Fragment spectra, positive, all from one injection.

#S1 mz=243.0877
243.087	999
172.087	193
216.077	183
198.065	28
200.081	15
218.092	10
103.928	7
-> lumichrome, Cc1cc2nc3[nH]c(=O)[nH]c(=O)c3nc2cc1C; C12H10N4O2, [M+H]+. No standard was run. Class: Pteridines and derivatives. Estimated probability 0.95. Retention 3.2 min.
Peak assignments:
- 243.087 C12H11N4O2+ precursor
- 216.077 C11H10N3O2+ (loss of HCN)
- 200.081 C11H10N3O+ (loss of HNCO)
- 198.065 C11H8N3O+ (loss of CH3NO)
- 172.087 C10H10N3+ (loss of C2HNO2)
Ranked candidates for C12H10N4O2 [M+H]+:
- lumichrome, Cc1cc2nc3[nH]c(=O)[nH]c(=O)c3nc2cc1C: 0.95
- none of these: 0.05

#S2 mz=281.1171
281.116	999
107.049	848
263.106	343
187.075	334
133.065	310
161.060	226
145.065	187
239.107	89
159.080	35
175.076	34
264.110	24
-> Ion formula C18H17O3+; adduct and structure open. Estimated probability 1.00. Retention 3.2 min.
Peak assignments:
- 281.116 C18H17O3+ precursor
- 263.106 C18H15O2+ (loss of H2O)
- 239.107 C16H15O2+ (loss of C2H2O)
- 187.075 C12H11O2+ (loss of C6H6O)
- 161.060 C10H9O2+
- 159.080 C11H11O+
- 145.065 C10H9O+
- 133.065 C9H9O+
- 107.049 C7H7O+

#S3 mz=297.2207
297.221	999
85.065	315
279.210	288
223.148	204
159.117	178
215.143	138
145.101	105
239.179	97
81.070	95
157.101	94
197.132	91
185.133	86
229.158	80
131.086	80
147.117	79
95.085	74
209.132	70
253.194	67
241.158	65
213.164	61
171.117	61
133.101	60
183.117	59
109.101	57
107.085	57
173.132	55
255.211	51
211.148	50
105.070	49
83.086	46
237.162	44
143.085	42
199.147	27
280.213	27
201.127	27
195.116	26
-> Ion formula C21H29O+; adduct and structure open. Class: Steroids and steroid derivatives. Estimated probability 0.96. Retention 3.3 min.
Peak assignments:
- 297.221 C21H29O+ precursor
- 279.210 C21H27+ (loss of H2O)
- 255.211 C19H27+ (loss of C2H2O)
- 253.194 C19H25+ (loss of C2H4O)
- 241.158 C17H21O+ (loss of C4H8)
- 239.179 C18H23+ (loss of C3H6O)
- 229.158 C16H21O+ (loss of C5H8)
- 223.148 C17H19+ (loss of C4H10O)
- 215.143 C15H19O+ (loss of C6H10)
- 213.164 C16H21+ (loss of C5H8O)
- 211.148 C16H19+ (loss of C5H10O)
- 209.132 C16H17+ (loss of C5H12O)
- 201.127 C14H17O+ (loss of C7H12)
- 199.147 C15H19+ (loss of C6H10O)
- 197.132 C15H17+
- 195.116 C15H15+
- 185.133 C14H17+
- 183.117 C14H15+
- 173.132 C13H17+
- 171.117 C13H15+
- 159.117 C12H15+
- 157.101 C12H13+
- 147.117 C11H15+
- 145.101 C11H13+
- 143.085 C11H11+
- 133.101 C10H13+
- 131.086 C10H11+
- 109.101 C8H13+
- 107.085 C8H11+
- 105.070 C8H9+
- 95.085 C7H11+
- 85.065 C5H9O+
- 83.086 C6H11+
- 81.070 C6H9+

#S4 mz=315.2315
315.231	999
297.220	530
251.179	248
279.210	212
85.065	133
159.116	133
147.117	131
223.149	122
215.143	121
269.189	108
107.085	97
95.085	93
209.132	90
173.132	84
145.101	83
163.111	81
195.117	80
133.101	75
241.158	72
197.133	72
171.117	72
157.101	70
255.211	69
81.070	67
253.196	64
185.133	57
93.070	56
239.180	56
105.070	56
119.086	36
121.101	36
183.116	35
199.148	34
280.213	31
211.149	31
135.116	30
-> Ion formula C21H31O2+; adduct and structure open. Estimated probability 1.00. Retention 3.3 min.
Peak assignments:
- 315.231 C21H31O2+ precursor
- 297.220 C21H29O+ (loss of H2O)
- 279.210 C21H27+ (loss of 2 H2O)
- 269.189 C19H25O+ (loss of C2H6O)
- 255.211 C19H27+ (loss of C2H4O2)
- 253.196 C19H25+ (loss of C2H6O2)
- 251.179 C19H23+ (loss of C2H8O2)
- 241.158 C17H21O+ (loss of C4H10O)
- 239.180 C18H23+ (loss of C3H8O2)
- 215.143 C15H19O+
- 211.149 C16H19+
- 199.148 C15H19+
- 197.133 C15H17+
- 185.133 C14H17+
- 183.116 C14H15+
- 173.132 C13H17+
- 171.117 C13H15+
- 163.111 C11H15O+
- 159.116 C12H15+
- 157.101 C12H13+
- 147.117 C11H15+
- 145.101 C11H13+
- 135.116 C10H15+
- 133.101 C10H13+
- 121.101 C9H13+
- 119.086 C9H11+
- 107.085 C8H11+
- 105.070 C8H9+
- 95.085 C7H11+
- 93.070 C7H9+
- 85.065 C5H9O+
- 81.070 C6H9+

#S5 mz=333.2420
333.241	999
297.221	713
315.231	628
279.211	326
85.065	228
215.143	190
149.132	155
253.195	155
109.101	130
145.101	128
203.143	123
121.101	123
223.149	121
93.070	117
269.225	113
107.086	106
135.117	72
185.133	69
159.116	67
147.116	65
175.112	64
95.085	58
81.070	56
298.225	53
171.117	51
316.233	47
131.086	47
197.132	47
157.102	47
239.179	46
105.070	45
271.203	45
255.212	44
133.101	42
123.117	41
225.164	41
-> Formula C21H32O3, ion [M+H]+. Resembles Alfaxalone (CC(=O)C1CCC2C3CCC4CC(O)CCC4(C)C3C(=O)CC12C) but not peak for peak; possibly an isomer. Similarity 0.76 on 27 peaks. Retention 3.3 min.
Peak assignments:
- 333.241 C21H33O3+ precursor
- 315.231 C21H31O2+ (loss of H2O)
- 297.221 C21H29O+ (loss of 2 H2O)
- 279.211 C21H27+ (loss of 3 H2O)
- 215.143 C15H19O+
- 185.133 C14H17+
- 171.117 C13H15+
- 159.116 C12H15+
- 157.102 C12H13+
- 149.132 C11H17+
- 147.116 C11H15+
- 145.101 C11H13+
- 135.117 C10H15+
- 133.101 C10H13+
- 131.086 C10H11+
- 121.101 C9H13+
- 109.101 C8H13+
- 107.086 C8H11+
- 105.070 C8H9+
- 95.085 C7H11+
- 93.070 C7H9+
- 85.065 C5H9O+
- 81.070 C6H9+

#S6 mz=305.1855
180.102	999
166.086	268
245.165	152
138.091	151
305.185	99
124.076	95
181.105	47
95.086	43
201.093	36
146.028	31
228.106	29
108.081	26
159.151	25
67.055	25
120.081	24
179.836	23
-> Ion formula C17H25N2O3+; adduct and structure open. Estimated probability 0.98. Retention 3.4 min.
Peak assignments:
- 305.185 C17H25N2O3+ precursor
- 245.165 C15H21N2O+ (loss of C2H4O2)
- 180.102 C10H14NO2+
- 166.086 C9H12NO2+
- 138.091 C8H12NO+
- 124.076 C7H10NO+
- 95.086 C7H11+

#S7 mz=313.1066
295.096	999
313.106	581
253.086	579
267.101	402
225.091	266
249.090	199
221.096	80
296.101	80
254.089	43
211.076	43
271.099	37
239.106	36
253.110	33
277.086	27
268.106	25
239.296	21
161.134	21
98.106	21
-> C18H17O5+; most likely C18H16O5 as [M+H]+. No structure assigned. Estimated probability 0.90. Retention 3.4 min.
Peak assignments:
- 313.106 C18H17O5+ precursor
- 295.096 C18H15O4+ (loss of H2O)
- 267.101 C17H15O3+ (loss of CH2O2)
- 253.086 C16H13O3+ (loss of C2H4O2)
- 249.090 C17H13O2+ (loss of CH2O2 + H2O)
- 225.091 C15H13O2+ (loss of C3H4O3)
- 221.096 C16H13O+ (loss of C2H4O4)
- 211.076 C14H11O2+

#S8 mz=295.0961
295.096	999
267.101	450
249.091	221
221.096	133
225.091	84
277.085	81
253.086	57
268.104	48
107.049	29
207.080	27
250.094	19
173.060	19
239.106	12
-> Ion formula C18H15O4+; adduct and structure open. Estimated probability 1.00. Retention 3.4 min.
Peak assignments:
- 295.096 C18H15O4+ precursor
- 277.085 C18H13O3+ (loss of H2O)
- 267.101 C17H15O3+ (loss of CO)
- 253.086 C16H13O3+ (loss of C2H2O)
- 249.091 C17H13O2+ (loss of CH2O2)
- 225.091 C15H13O2+ (loss of C3H2O2)
- 221.096 C16H13O+ (loss of C2H2O3)
- 207.080 C15H11O+ (loss of C3H4O3)
- 173.060 C11H9O2+
- 107.049 C7H7O+

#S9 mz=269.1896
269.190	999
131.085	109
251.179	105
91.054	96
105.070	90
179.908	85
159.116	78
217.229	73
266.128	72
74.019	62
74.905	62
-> Ion formula C19H25O+; adduct and structure open. Estimated probability 0.96. Retention 3.4 min.
Peak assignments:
- 269.190 C19H25O+ precursor
- 251.179 C19H23+ (loss of H2O)
- 159.116 C12H15+
- 131.085 C10H11+
- 105.070 C8H9+
- 91.054 C7H7+
Ranked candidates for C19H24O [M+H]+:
- 1,7-diphenyl-3-heptanol, OC(CCCCc1ccccc1)CCc1ccccc1: 0.16
- CC12CCC(C(=CCCc3ccccc3)C1=O)C2(C)C: 0.03
- none of these: 0.81

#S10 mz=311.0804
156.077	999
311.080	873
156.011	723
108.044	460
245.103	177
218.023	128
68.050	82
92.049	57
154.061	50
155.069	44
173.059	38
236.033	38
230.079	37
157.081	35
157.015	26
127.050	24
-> Sulfadimethoxine, C12H14N4O4S, [M+H]+, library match (level 2). SMILES COc1cc(NS(=O)(=O)c2ccc(N)cc2)nc(OC)n1 The isomer Sulfadoxine (COc1ncnc(NS(=O)(=O)c2ccc(N)cc2)c1OC) fits about as well. Belongs to Benzene and substituted derivatives. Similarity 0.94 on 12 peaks. Retention 3.6 min.
Peak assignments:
- 311.080 C12H15N4O4S+ precursor
- 245.103 C12H13N4O2+ (loss of H2O2S)
- 218.023 C6H8N3O4S+ (loss of C6H7N)
- 156.077 C6H10N3O2+
- 156.011 C6H6NO2S+
- 154.061 C6H8N3O2+
- 127.050 C5H7N2O2+
- 108.044 C6H6NO+
- 92.049 C6H6N+

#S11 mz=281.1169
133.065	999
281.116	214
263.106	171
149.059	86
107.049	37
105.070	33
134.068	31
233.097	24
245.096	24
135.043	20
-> Ion formula C18H17O3+; adduct and structure open. Class: Furanoid lignans. Estimated probability 0.98. Retention 3.6 min.
Peak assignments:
- 281.116 C18H17O3+ precursor
- 263.106 C18H15O2+ (loss of H2O)
- 149.059 C9H9O2+
- 133.065 C9H9O+
Ranked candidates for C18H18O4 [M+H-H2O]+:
- Enterolactone, O=C1OCC(Cc2cccc(O)c2)C1Cc1cccc(O)c1: 0.30
- none of these: 0.70

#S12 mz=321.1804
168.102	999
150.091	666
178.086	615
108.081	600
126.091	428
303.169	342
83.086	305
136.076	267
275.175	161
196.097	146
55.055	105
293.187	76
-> C17H25N2O4+; most likely C17H24N2O4 as [M+H]+. No structure assigned. Estimated probability 0.92. Retention 3.7 min.
Peak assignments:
- 275.175 C16H23N2O2+ (loss of CH2O2)
- 196.097 C10H14NO3+
- 178.086 C10H12NO2+
- 168.102 C9H14NO2+
- 150.091 C9H12NO+
- 136.076 C8H10NO+
- 126.091 C7H12NO+
- 108.081 C7H10N+
- 83.086 C6H11+
- 55.055 C4H7+

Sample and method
Organism or sample type: Rattus
MS platform: Q Exactive
Preparation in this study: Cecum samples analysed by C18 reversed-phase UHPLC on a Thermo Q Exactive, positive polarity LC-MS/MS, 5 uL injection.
Material: cecum
Method: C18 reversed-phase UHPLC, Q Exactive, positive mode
Study: SEED - Rat Cecum
Tags: SEED, CMI, rat, cecum
Accession: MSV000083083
